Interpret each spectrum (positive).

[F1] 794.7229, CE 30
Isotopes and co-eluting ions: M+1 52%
57.0703:26[C4H9+] 67.0546:26[C5H7+] 71.0855:43[C5H11+] 75.1070:21 76.0737:23 79.9357:21 83.0856:40[C6H11+] 92.0101:100 95.0856:47[C7H11+] 460.3332:30 476.9674:27 521.4531:62 523.4692:53[C33H63O4+] 549.4883:74
What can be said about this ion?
The ion is C49H96NO6+. Eluted at 28.2 min.

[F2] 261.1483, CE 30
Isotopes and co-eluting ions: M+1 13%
57.0699:14[C4H9+] 71.0855:14[C5H11+] 92.0095:2 121.0280:3 149.0230:100[C8H5O3+]
Annotation?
The ion is C16H21O3+. Eluted at 28.2 min.

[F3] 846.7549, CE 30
67.0541:16[C5H7+] 69.0697:15[C5H9+] 71.0855:74[C5H11+] 75.1102:12 81.0698:32[C6H9+] 83.0852:24[C6H11+] 85.1009:48[C6H13+] 95.0855:25[C7H11+] 97.0976:15 121.1016:15[C9H13+] 547.4687:49 573.5984:29 575.5018:100[C37H67O4+] 834.0836:15
Annotation?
Likely formula C53H96O6 ([M+NH4]+, ion C53H100NO6+). Eluted at 28.3 min.

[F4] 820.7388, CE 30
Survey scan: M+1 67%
57.0698:19[C4H9+] 67.0543:24[C5H7+] 69.0697:17[C5H9+] 73.9223:18 81.0698:32[C6H9+] 83.0854:26[C6H11+] 95.0855:31[C7H11+] 97.1010:30[C7H13+] 109.1014:24[C8H13+] 121.1006:26[C9H13+] 135.1173:19[C10H15+] 483.5757:18 547.4694:62[C35H63O4+] 549.4844:100[C35H65O4+]
Identity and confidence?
triacylglycerol; TG 48:2; C51H94O6; [M+NH4]+. Eluted at 28.3 min.

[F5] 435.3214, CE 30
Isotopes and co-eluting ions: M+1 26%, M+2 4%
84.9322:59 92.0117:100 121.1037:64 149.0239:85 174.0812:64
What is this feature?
Not annotated. Eluted at 28.3 min.

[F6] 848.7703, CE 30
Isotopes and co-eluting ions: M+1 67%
69.0698:36[C5H9+] 71.0854:35[C5H11+] 81.0701:46[C6H9+] 83.0855:54[C6H11+] 85.1013:38[C6H13+] 92.0066:49 92.0130:24 95.0856:49[C7H11+] 97.1014:31[C7H13+] 109.1011:33[C8H13+] 363.7038:21 549.4898:64 575.5006:100[C37H67O4+] 577.5156:50[C37H69O4+]
What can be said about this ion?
The ion is C53H102NO6+. Likely class: Glycerolipids. Eluted at 28.3 min.

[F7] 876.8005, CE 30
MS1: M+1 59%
69.0700:55[C5H9+] 71.0857:59[C5H11+] 81.0698:80[C6H9+] 83.0855:52[C6H11+] 92.0066:98 92.0130:50 95.0856:100[C7H11+] 97.1011:77[C7H13+] 109.1015:63[C8H13+] 123.1167:41[C9H15+] 271.0008:40 577.5092:85 603.5295:41 670.3459:43
What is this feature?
The ion is C55H106NO6+. Eluted at 28.3 min.

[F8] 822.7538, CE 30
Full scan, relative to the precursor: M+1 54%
57.0700:19[C4H9+] 71.0854:35[C5H11+] 81.0695:26[C6H9+] 85.1009:26[C6H13+] 88.9508:15 95.0853:44[C7H11+] 97.1011:32[C7H13+] 121.1016:15[C9H13+] 135.1166:16[C10H15+] 137.1314:15[C10H17+] 258.0366:15 316.0963:17 549.4852:100[C35H65O4+] 551.4993:51
What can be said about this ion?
triacylglycerol; TG 48:1; C51H96O6; [M+NH4]+. Eluted at 28.3 min.

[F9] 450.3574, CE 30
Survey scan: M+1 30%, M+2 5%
57.0700:2 60.0809:100[C3H10N+] 92.0109:5 149.0229:10[C8H5O3+] 167.0337:2
Which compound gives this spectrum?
The ion is C27H48NO4+. Eluted at 28.3 min.

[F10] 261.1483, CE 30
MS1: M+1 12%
57.0699:15[C4H9+] 65.0385:2 71.0855:16[C5H11+] 121.0282:3 149.0230:100[C8H5O3+]
Annotation?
The ion is C16H21O3+. Likely class: Benzene and substituted derivatives. Eluted at 28.4 min.

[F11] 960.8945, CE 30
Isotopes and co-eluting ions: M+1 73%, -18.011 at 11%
69.0698:36[C5H9+] 71.0857:22[C5H11+] 81.0698:46[C6H9+] 83.0852:36[C6H11+] 85.1007:18[C6H13+] 88.1117:19 92.0090:18 95.0852:50[C7H11+] 97.1009:35[C7H13+] 109.1009:30[C8H13+] 135.1165:24[C10H15+] 577.5187:100[C37H69O4+] 661.6078:72 687.6258:70[C45H83O4+]
Best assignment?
The ion is C61H118NO6+. Likely class: Glycerolipids. Eluted at 28.4 min.

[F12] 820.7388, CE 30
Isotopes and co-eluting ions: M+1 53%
57.0698:13[C4H9+] 67.0541:11[C5H7+] 69.0697:12[C5H9+] 71.0854:11[C5H11+] 81.0695:20[C6H9+] 83.0854:21[C6H11+] 95.0848:14[C7H11+] 97.1010:14[C7H13+] 107.0855:12[C8H11+] 109.1010:11[C8H13+] 121.1015:11[C9H13+] 237.2201:15[C16H29O+] 547.4717:41[C35H63O4+] 549.4858:100[C35H65O4+]
Annotation?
triacylglycerol; TG 48:2; C51H94O6; [M+NH4]+. Sum composition; the individual chains are not resolved. Eluted at 28.4 min.

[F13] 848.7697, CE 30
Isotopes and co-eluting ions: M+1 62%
67.0542:44[C5H7+] 69.0698:70[C5H9+] 71.0854:45[C5H11+] 81.0698:89[C6H9+] 83.0852:83[C6H11+] 85.1008:38[C6H13+] 95.0853:100[C7H11+] 97.1011:46[C7H13+] 109.1011:60[C8H13+] 121.1009:41[C9H13+] 135.1167:44[C10H15+] 549.4869:33[C35H65O4+] 575.5045:41 577.5162:35[C37H69O4+]
What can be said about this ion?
Lipid: TG 50:2 (C53H98O6, [M+NH4]+). Eluted at 28.4 min.

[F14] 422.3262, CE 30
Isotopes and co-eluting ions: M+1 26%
57.0700:7[C4H9+] 67.9993:5 71.0852:12[C5H11+] 92.0111:17 102.1275:8 146.8170:5 149.0231:100[C8H5O3+] 167.0336:14[C8H7O4+] 272.0542:5
Identity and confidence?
Likely formula C25H40O4 ([M+NH4]+, ion C25H44NO4+). Likely class: Benzene and substituted derivatives. Eluted at 28.4 min.

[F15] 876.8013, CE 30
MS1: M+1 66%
69.0699:22[C5H9+] 92.0056:43 92.0116:59 95.0849:29[C7H11+] 169.1688:26 271.9248:26 330.3386:23 483.7971:27 577.5184:100[C37H69O4+] 603.5302:32
Annotation?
Lipid: TG 52:2 (C55H102O6, [M+NH4]+). Sum composition; the individual chains are not resolved. Eluted at 28.4 min.

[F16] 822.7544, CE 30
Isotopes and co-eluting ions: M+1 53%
57.0700:26[C4H9+] 69.0697:15[C5H9+] 71.0854:25[C5H11+] 81.0696:22[C6H9+] 83.0852:16[C6H11+] 85.1010:17[C6H13+] 92.0116:13 95.0851:28[C7H11+] 97.1007:11[C7H13+] 109.1010:16[C8H13+] 121.1011:9[C9H13+] 239.2368:11[C16H31O+] 549.4854:100[C35H65O4+] 551.5004:48[C35H67O4+]
Annotation?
Level 3: TG 48:1 | C51H96O6 | [M+NH4]+. Sum composition; the individual chains are not resolved. Eluted at 28.4 min.

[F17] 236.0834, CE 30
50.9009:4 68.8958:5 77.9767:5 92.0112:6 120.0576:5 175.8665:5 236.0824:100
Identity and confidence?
Not annotated. Eluted at 28.4 min.

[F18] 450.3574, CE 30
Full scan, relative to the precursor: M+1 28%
60.0809:100[C3H10N+] 71.0853:2 92.0102:5 149.0231:11[C8H5O3+]
What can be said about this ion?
The ion is C27H48NO4+. Eluted at 28.5 min.

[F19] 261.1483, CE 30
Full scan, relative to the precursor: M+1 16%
57.0699:16[C4H9+] 71.0855:16[C5H11+] 92.0085:3 121.0278:4 149.0230:100[C8H5O3+]
Best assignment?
The ion is C16H21O3+. Eluted at 28.5 min.

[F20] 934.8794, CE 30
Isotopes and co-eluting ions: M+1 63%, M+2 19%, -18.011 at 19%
67.0541:19[C5H7+] 71.0854:32[C5H11+] 81.0698:14[C6H9+] 83.0852:31[C6H11+] 85.1009:30[C6H13+] 88.1117:39 92.0074:29 92.0123:16 95.0853:21[C7H11+] 102.1272:14 109.1014:19[C8H13+] 461.9584:14 551.5013:67[C35H67O4+] 661.6090:100[C43H81O4+]
What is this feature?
The ion is C59H116NO6+. Likely class: Glycerolipids. Eluted at 28.5 min.

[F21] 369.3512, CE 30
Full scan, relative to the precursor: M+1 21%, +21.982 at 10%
71.0854:18[C5H11+] 81.0698:36[C6H9+] 95.0853:31[C7H11+] 107.0854:18[C8H11+] 109.1009:39[C8H13+] 111.1165:21[C8H15+] 123.1163:22[C9H15+] 133.1011:18[C10H13+] 135.1161:44[C10H15+] 147.1166:55[C11H15+] 149.1325:32[C11H17+] 161.1322:88[C12H17+] 175.1481:27[C13H19+] 369.3490:100[C27H45+ precursor]
Identity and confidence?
The ion is C27H45+. Likely class: Steroids and steroid derivatives. Eluted at 28.5 min.

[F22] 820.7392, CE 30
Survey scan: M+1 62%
81.0698:16[C6H9+] 83.0854:15[C6H11+] 92.0073:11 95.0856:16[C7H11+] 97.1014:12[C7H13+] 121.1012:13[C9H13+] 123.1166:12[C9H15+] 237.2200:18[C16H29O+] 283.2609:11 476.1681:11 521.4532:15 525.9008:12 547.4681:43 549.4846:100[C35H65O4+]
Identity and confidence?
triacylglycerol; TG 48:2; C51H94O6; [M+NH4]+. Sum composition; the individual chains are not resolved. Eluted at 28.5 min.

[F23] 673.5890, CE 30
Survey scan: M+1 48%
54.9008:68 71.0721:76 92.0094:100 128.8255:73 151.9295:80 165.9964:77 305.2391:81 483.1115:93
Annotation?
Not annotated. Eluted at 28.5 min.

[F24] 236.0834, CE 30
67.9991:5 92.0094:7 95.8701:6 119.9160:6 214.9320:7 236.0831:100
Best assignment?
Not annotated. Eluted at 28.6 min.

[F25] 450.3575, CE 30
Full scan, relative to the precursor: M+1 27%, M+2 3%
60.0809:100[C3H10N+] 88.1120:2 149.0227:9[C8H5O3+]
What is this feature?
The ion is C27H48NO4+. Eluted at 28.6 min.

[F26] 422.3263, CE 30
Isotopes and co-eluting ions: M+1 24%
57.0700:11[C4H9+] 71.0854:17[C5H11+] 84.0296:5 92.0087:6 102.1275:7 120.9068:5 149.0229:100[C8H5O3+] 167.0334:13[C8H7O4+] 234.2950:5
Which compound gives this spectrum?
Likely formula C25H40O4 ([M+NH4]+, ion C25H44NO4+). Likely class: Benzene and substituted derivatives. Eluted at 28.6 min.

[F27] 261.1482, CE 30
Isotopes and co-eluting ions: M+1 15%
57.0699:15[C4H9+] 71.0855:13[C5H11+] 121.0283:3 149.0230:100[C8H5O3+]
Annotation?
The ion is C16H21O3+. Eluted at 28.6 min.

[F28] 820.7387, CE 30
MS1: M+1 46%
69.0698:14[C5H9+] 71.0854:9[C5H11+] 81.0698:17[C6H9+] 83.0850:15[C6H11+] 95.0852:19[C7H11+] 97.1010:15[C7H13+] 109.1010:14[C8H13+] 121.1010:14[C9H13+] 123.1170:10[C9H15+] 135.1168:10[C10H15+] 237.2214:11[C16H29O+] 521.4529:10 547.4697:53[C35H63O4+] 549.4860:100[C35H65O4+]
Annotation?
Lipid: TG 48:2 (C51H94O6, [M+NH4]+). Eluted at 28.6 min.

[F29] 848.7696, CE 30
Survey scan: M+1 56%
59.0547:12 62.9641:14 69.0697:17[C5H9+] 71.0850:16[C5H11+] 81.0698:15[C6H9+] 83.0852:18[C6H11+] 92.0102:30 95.0853:31[C7H11+] 109.1005:20[C8H13+] 135.1166:21[C10H15+] 547.1586:18 549.4817:93 575.4995:90 577.5165:100[C37H69O4+]
Best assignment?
Tentative composition C53H102NO6+. Eluted at 28.6 min.

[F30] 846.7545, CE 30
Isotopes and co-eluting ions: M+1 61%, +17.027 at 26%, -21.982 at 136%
69.0700:49[C5H9+] 81.0695:38[C6H9+] 83.0855:57[C6H11+] 95.0857:36[C7H11+] 97.1011:44[C7H13+] 442.3243:43 449.4958:41 547.4684:60 575.5005:100[C37H67O4+] 623.3036:46
Best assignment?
The ion is C53H100NO6+. Likely class: Glycerolipids. Eluted at 28.7 min.

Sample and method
Sample origin: Mus musculus
Instrument: Thermo Q Exactive Orbitrap
Strain: 3T3-L1
Genotype: Bckdha knockout
Cobalamin: 500 nM
Material: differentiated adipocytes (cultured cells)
Treatment: iso-FA 16:0[D7] tracer
Time: 96 h
Dose: 100 uM
Dataset: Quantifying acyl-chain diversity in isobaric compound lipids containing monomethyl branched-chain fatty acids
